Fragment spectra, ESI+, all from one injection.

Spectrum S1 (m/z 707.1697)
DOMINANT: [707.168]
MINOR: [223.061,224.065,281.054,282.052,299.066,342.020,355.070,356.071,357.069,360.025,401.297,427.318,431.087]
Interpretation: Not annotated. Observed at 9.3 min.

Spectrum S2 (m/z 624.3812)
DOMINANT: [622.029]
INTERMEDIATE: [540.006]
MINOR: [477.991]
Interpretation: Not annotated. Observed at 8.1 min.

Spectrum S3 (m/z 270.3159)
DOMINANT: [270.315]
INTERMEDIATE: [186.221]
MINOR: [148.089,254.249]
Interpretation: Ion formula C18H40N+; adduct and structure open. Class: Organonitrogen compounds. Observed at 10.7 min.
Peak assignments: 186.221: C12H28N+ (loss of C6H12) | 270.315: precursor

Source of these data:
Sample origin: Homo sapiens
MS platform: maXis
Preparation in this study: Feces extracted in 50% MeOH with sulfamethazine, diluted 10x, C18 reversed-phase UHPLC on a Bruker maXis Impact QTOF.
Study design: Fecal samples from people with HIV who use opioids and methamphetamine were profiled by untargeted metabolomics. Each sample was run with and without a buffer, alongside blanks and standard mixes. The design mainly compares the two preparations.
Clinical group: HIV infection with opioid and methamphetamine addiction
Material: feces
Method: C18 RP-UHPLC, Bruker maXis Impact
Extract: 50% methanol
Treatment: with buffer
Data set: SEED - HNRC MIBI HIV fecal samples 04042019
